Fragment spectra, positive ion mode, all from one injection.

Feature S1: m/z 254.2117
m/z 254.2119|1.000 = precursor, 208.2060|0.354 = C14H26N+ (CH2O2 lost), 95.0856|0.257 = C7H11+, 109.1013|0.254 = C8H13+, 81.0701|0.159 = C6H9+, 121.1012|0.149 = C9H13+, 236.2014|0.146 = C15H26NO+ (H2O lost), 152.1437|0.138 = C10H18N+, 135.1168|0.129 = C10H15+, 191.1794|0.127 = C14H23+ (CH5NO2 lost), 237.1499|0.117, 209.1899|0.116 = C14H25O+ (CH3NO lost), 138.1277|0.100 = C9H16N+, 97.1014|0.097 = C7H13+
Assignment: The ion is C15H28NO2+. Estimated probability 0.99. Elutes at 519 s.

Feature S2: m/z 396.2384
m/z 361.2017|1.000 = C21H29O5+ (H2O + NH3 lost), 379.2130|0.470 = C21H31O6+ (NH3 lost), 315.1960|0.430 = C20H27O3+ (CH7NO3 lost), 379.1737|0.429, 343.1910|0.428 = C21H27O4+ (2 H2O + NH3 lost), 301.1804|0.320 = C19H25O3+ (C2H9NO3 lost), 333.2063|0.318 = C20H29O4+ (CH5NO2 lost), 347.1855|0.300 = C20H27O5+ (CH7NO lost), 329.1755|0.271 = C20H25O4+ (CH9NO2 lost), 283.1693|0.270 = C19H23O2+, 333.1695|0.266 = C19H25O5+ (C2H9NO lost), 361.1633|0.244, 347.1516|0.230, 301.1436|0.199 = C18H21O4+ (C3H13NO2 lost)
Assignment: Ion C21H34NO6+, likely [M+NH4]+ of C21H30O6; structure open. Estimated probability 0.96. Elutes at 523 s.

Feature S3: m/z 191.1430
m/z 191.1432|1.000 = precursor, 149.0964|0.121 = C10H13O+ (C3H6 lost), 163.1120|0.099 = C11H15O+ (C2H4 lost), 121.0649|0.090 = C8H9O+ (C5H10 lost), 145.1015|0.084 = C11H13+ (C2H6O lost), 105.0700|0.078 = C8H9+ (C5H10O lost), 173.1326|0.075 = C13H17+ (H2O lost), 135.0809|0.065 = C9H11O+ (C4H8 lost), 173.0964|0.055, 105.9632|0.055, 123.0444|0.049, 131.0853|0.046 = C10H11+ (C3H8O lost), 117.0701|0.044 = C9H9+ (C4H10O lost), 121.1016|0.041 = C9H13+ (C4H6O lost)
Assignment: The ion is C13H19O+. Estimated probability 1.00. Elutes at 538 s.

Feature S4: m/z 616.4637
m/z 117.0912|1.000 = C6H13O2+, 175.1333|0.398 = C9H19O3+, 233.1754|0.149 = C12H25O4+, 115.0756|0.124 = C6H11O2+, 97.0648|0.044 = C6H9O+, 99.0805|0.042 = C6H11O+, 101.0959|0.038, 123.0806|0.038, 95.0492|0.036, 93.0699|0.035, 121.1014|0.033, 230.2490|0.031, 81.0699|0.027, 131.0855|0.026
Assignment: PPG (10), CC(O)COC(C)COC(C)COC(C)COC(C)COC(C)COC(C)COC(C)COC(C)COC(C)CO or a close isomer (C30H62O11, [M+NH4]+). Estimated probability 0.91. Elutes at 534 s.
Possible structures for C30H62O11 [M+NH4]+ (probability): PPG (10), CC(O)COC(C)COC(C)COC(C)COC(C)COC(C)COC(C)COC(C)COC(C)COC(C)CO 46%; CC(O)COC(C)COC(C)COC(C)COC(C)COCC(C)OCC(C)OCC(C)OCC(C)OCC(C)O 10%; none of these 44%

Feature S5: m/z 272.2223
m/z 254.2118|1.000 = C15H28NO2+ (H2O lost), 211.2059|0.285 = C14H27O+ (CH3NO2 lost), 208.2062|0.167 = C14H26N+ (CH2O2 + H2O lost), 236.2012|0.121 = C15H26NO+ (2 H2O lost), 95.0857|0.114 = C7H11+, 109.1014|0.088 = C8H13+, 191.1797|0.076 = C14H23+ (CH7NO3 lost), 81.0702|0.070 = C6H9+, 121.1012|0.068 = C9H13+, 135.1171|0.065 = C10H15+, 152.1434|0.058 = C10H18N+, 237.1854|0.056 = C15H25O2+ (H2O + NH3 lost), 138.1279|0.053 = C9H16N+, 209.1905|0.037
Assignment: Ion C15H30NO3+, likely [M+H]+ of C15H29NO3; structure open. Estimated probability 0.98. Elutes at 519 s.
Possible structures for C15H29NO3 [M+H]+ (probability): 15-amino-15-oxopentadecanoic acid, NC(=O)CCCCCCCCCCCCCC(=O)O (in silico) 16%; none of these 84%

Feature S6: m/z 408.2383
m/z 373.2016|1.000 = C22H29O5+ (H2O + NH3 lost), 391.2126|0.730 = C22H31O6+ (NH3 lost), 345.2060|0.537 = C21H29O4+ (CH5NO2 lost), 391.1736|0.480, 327.1960|0.462 = C21H27O3+ (CH7NO3 lost), 313.1806|0.304 = C20H25O3+ (C2H9NO3 lost), 345.1693|0.281 = C20H25O5+ (C2H9NO lost), 355.1903|0.278 = C22H27O4+ (2 H2O + NH3 lost), 359.1865|0.266 = C21H27O5+ (CH7NO lost), 373.1620|0.229, 331.1891|0.199, 299.2009|0.196 = C20H27O2+, 309.1860|0.193 = C21H25O2+ (CH9NO4 lost), 285.1811|0.191
Assignment: Ion C22H34NO6+, likely [M+NH4]+ of C22H30O6; structure open. Estimated probability 0.92. Elutes at 532 s.

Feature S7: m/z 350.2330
m/z 333.2066|1.000 = C20H29O4+ (NH3 lost), 333.1695|0.548, 315.1958|0.426 = C20H27O3+ (H2O + NH3 lost), 315.1592|0.276, 287.1643|0.245 = C18H23O3+ (C2H9NO lost), 287.2007|0.176 = C19H27O2+ (CH5NO2 lost), 350.2347|0.168 = precursor, 191.1068|0.146 = C12H15O2+, 231.1380|0.132 = C15H19O2+, 301.1803|0.115 = C19H25O3+ (CH7NO lost), 269.1554|0.101, 273.1488|0.101 = C17H21O3+ (C3H11NO lost), 297.1852|0.101 = C20H25O2+ (2 H2O + NH3 lost), 332.1926|0.088
Assignment: Ion C20H32NO4+, likely [M+NH4]+ of C20H28O4; structure open. Estimated probability 0.98. Elutes at 524 s.

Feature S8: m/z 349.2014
m/z 331.1904|1.000 = C20H27O4+ (H2O lost), 285.1853|0.776 = C19H25O2+ (CH2O2 + H2O lost), 313.1801|0.672 = C20H25O3+ (2 H2O lost), 349.2011|0.554 = precursor, 271.1693|0.360 = C18H23O2+ (C2H6O3 lost), 159.1171|0.344 = C12H15+, 303.1952|0.284 = C19H27O3+ (CH2O2 lost), 229.1223|0.231 = C15H17O2+, 225.1639|0.214 = C17H21+, 332.1939|0.213, 213.1640|0.198 = C16H21+, 267.1751|0.188 = C19H23O+ (CH6O4 lost), 107.0856|0.183 = C8H11+, 119.0857|0.182 = C9H11+
Assignment: The ion is C20H29O5+. Estimated probability 1.00. Elutes at 521 s.

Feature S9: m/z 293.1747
m/z 275.1646|1.000 = C17H23O3+ (H2O lost), 153.0548|0.699 = C8H9O3+, 293.1745|0.610 = precursor, 247.1697|0.528 = C16H23O2+ (CH2O2 lost), 121.1013|0.331 = C9H13+, 229.1596|0.270 = C16H21O+ (CH2O2 + H2O lost), 191.1068|0.226 = C12H15O2+, 257.1539|0.192 = C17H21O2+ (2 H2O lost), 252.2303|0.158, 187.1487|0.157 = C14H19+, 139.0733|0.157, 219.1017|0.151 = C13H15O3+ (C4H10O lost), 215.1427|0.146 = C15H19O+ (C2H6O3 lost), 137.0961|0.144 = C9H13O+
Assignment: The ion is C17H25O4+. Estimated probability 1.00. Elutes at 528 s.

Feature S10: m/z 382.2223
m/z 347.1856|1.000 = C20H27O5+ (H2O + NH3 lost), 365.1965|0.624 = C20H29O6+ (NH3 lost), 333.1702|0.500 = C19H25O5+ (CH7NO lost), 319.1911|0.433 = C19H27O4+ (CH5NO2 lost), 287.1646|0.343 = C18H23O3+ (C2H9NO3 lost), 301.1799|0.335 = C19H25O3+ (CH7NO3 lost), 329.1751|0.274 = C20H25O4+ (2 H2O + NH3 lost), 365.1580|0.236, 315.1592|0.233 = C19H23O4+ (CH9NO2 lost), 305.1748|0.226 = C18H25O4+ (C2H7NO2 lost), 259.1692|0.169 = C17H23O2+, 269.1537|0.169 = C18H21O2+, 241.1591|0.167 = C17H21O+, 273.1850|0.166 = C18H25O2+
Assignment: Ion C20H32NO6+, likely [M+NH4]+ of C20H28O6; structure open. Estimated probability 0.96. Elutes at 531 s.

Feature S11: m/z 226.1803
m/z 226.1805|1.000 = precursor, 180.1749|0.724 = C12H22N+ (CH2O2 lost), 163.1483|0.340 = C12H19+ (CH5NO2 lost), 81.0702|0.227 = C6H9+, 95.0857|0.199 = C7H11+, 208.1698|0.193 = C13H22NO+ (H2O lost), 83.0858|0.191 = C6H11+, 107.0857|0.177 = C8H11+, 121.1013|0.161 = C9H13+, 97.1013|0.143 = C7H13+, 181.1590|0.123 = C12H21O+ (CH3NO lost), 93.0701|0.102 = C7H9+, 198.1856|0.096, 173.1328|0.092 = C13H17+ (2 H2O + NH3 lost)
Assignment: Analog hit: Brassylic acid | O=C(O)CCCCCCCCCCCC(=O)O | [M+H-H2O]+ | delta -0.9840 | +HN -O. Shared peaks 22, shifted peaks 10. Ion formula C13H24NO2+. Reads as O replaced by NH (such as acid to amide). Treat the relationship as a lead only. Elutes at 538 s.

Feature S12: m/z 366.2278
m/z 331.1908|1.000 = C20H27O4+ (H2O + NH3 lost), 349.2018|0.760 = C20H29O5+ (NH3 lost), 303.1960|0.361 = C19H27O3+ (CH5NO2 lost), 285.1851|0.329 = C19H25O2+ (CH7NO3 lost), 349.1643|0.323, 313.1798|0.292 = C20H25O3+ (2 H2O + NH3 lost), 257.1543|0.279 = C17H21O2+, 287.1646|0.193 = C18H23O3+ (C2H9NO2 lost), 303.1595|0.186 = C18H23O4+ (C2H9NO lost), 331.1545|0.174, 275.1647|0.166 = C17H23O3+ (C3H9NO2 lost), 271.1694|0.152 = C18H23O2+ (C2H9NO3 lost), 229.1228|0.147, 135.0807|0.144 = C9H11O+
Assignment: Ion C20H32NO5+, likely [M+NH4]+ of C20H28O5; structure open. Estimated probability 0.95. Elutes at 524 s.

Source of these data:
Source given for the study: Ocean Environmental Samples
MS platform: Q Exactive
Method: Q Exactive LC-MS
Project: 220420 PlumesBlooms EnvMetabOrbi
MassIVE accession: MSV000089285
